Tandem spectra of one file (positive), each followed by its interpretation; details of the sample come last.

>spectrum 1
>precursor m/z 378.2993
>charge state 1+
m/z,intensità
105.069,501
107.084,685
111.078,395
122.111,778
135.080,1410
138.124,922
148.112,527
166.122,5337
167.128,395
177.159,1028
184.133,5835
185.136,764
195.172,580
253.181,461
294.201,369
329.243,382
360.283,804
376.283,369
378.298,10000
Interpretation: Ion formula C23H40NO3+; adduct and structure open. Estimated probability 0.97. tR 425 s.
Peak formulas, by exact mass: 105.069 C8H9+; 135.080 C9H11O+; 148.112 C10H14N+; 166.122 C10H16NO+; 184.133 C10H18NO2+; 378.298 C23H40NO3+ (precursor)

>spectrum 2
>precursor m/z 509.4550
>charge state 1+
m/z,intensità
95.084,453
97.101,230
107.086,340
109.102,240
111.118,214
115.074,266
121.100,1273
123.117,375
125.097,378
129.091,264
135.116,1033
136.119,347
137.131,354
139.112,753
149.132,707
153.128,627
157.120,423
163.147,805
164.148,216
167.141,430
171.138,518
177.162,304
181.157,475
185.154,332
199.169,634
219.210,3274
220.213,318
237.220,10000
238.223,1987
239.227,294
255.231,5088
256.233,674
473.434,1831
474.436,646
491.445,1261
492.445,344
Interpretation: Ion formula C32H61O4+; adduct and structure open. Estimated probability 1.00. tR 445 s.
Peak formulas, by exact mass: 121.100 C9H13+; 135.116 C10H15+; 139.112 C9H15O+; 149.132 C11H17+; 163.147 C12H19+; 171.138 C10H19O2+; 181.157 C12H21O+; 199.169 C12H23O2+; 219.210 C16H27+; 237.220 C16H29O+; 255.231 C16H31O2+; 473.434 C32H57O2+ (loss of 2 H2O); 491.445 C32H59O3+ (loss of H2O)

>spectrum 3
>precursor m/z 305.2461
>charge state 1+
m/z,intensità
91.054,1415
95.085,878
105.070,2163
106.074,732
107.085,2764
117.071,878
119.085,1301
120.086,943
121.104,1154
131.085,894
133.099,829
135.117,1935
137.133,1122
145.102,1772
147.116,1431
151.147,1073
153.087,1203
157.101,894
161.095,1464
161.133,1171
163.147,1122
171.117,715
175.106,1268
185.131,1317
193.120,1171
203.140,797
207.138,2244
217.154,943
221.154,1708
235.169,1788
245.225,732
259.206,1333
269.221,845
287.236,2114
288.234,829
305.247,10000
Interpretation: Ion formula C20H33O2+; adduct and structure open. Estimated probability 1.00. tR 458 s.
Peak formulas, by exact mass: 91.054 C7H7+; 95.085 C7H11+; 105.070 C8H9+; 107.085 C8H11+; 119.085 C9H11+; 131.085 C10H11+; 135.117 C10H15+; 137.133 C10H17+; 145.102 C11H13+; 147.116 C11H15+; 151.147 C11H19+; 157.101 C12H13+; 161.095 C11H13O+; 163.147 C12H19+; 207.138 C13H19O2+ (loss of C7H14); 221.154 C14H21O2+ (loss of C6H12); 235.169 C15H23O2+ (loss of C5H10); 245.225 C18H29+ (loss of C2H4O2); 259.206 C18H27O+ (loss of C2H6O); 287.236 C20H31O+ (loss of H2O); 305.247 C20H33O2+ (precursor)

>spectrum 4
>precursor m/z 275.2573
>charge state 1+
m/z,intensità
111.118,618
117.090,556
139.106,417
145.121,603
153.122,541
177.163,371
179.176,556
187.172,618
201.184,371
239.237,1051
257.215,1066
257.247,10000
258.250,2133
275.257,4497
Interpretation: Ion formula C16H35O3+; adduct and structure open. This ion alone may not settle the call. Estimated probability 0.94. tR 492 s.
Peak formulas, by exact mass: 117.090 C6H13O2+; 239.237 C16H31O+ (loss of 2 H2O); 257.247 C16H33O2+ (loss of H2O); 275.257 C16H35O3+ (precursor)

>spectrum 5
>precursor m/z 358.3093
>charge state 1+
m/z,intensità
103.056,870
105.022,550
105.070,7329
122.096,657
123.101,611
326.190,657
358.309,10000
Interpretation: Ion formula C24H40NO+; adduct and structure open. Estimated probability 1.00. tR 498 s.
Peak formulas, by exact mass: 105.070 C8H9+; 122.096 C8H12N+; 358.309 C24H40NO+ (precursor)

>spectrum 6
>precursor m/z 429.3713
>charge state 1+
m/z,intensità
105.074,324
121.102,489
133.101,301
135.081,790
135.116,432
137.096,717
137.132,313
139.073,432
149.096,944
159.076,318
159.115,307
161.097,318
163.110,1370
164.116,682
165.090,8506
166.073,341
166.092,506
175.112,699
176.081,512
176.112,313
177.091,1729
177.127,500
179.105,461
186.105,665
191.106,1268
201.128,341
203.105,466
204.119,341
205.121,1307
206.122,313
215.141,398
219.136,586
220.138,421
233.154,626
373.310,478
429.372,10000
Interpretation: Ion formula C29H49O2+; adduct and structure open. Estimated probability 0.97. tR 626 s.
Peak formulas, by exact mass: 135.116 C10H15+; 137.096 C9H13O+; 149.096 C10H13O+; 163.110 C11H15O+; 165.090 C10H13O2+; 177.091 C11H13O2+; 177.127 C12H17O+; 191.106 C12H15O2+; 203.105 C13H15O2+; 205.121 C13H17O2+; 219.136 C14H19O2+; 233.154 C15H21O2+; 373.310 C25H41O2+ (loss of C4H8); 429.372 C29H49O2+ (precursor)

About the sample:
Organism or sample type: Alcyonacea (coral)
Instrument: maXis 4G
Preparation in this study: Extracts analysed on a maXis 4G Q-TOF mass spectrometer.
Material: coral extract
Method: maXis 4G, LC-MS/MS
Dataset: SIO coral
Tags: coral
Repository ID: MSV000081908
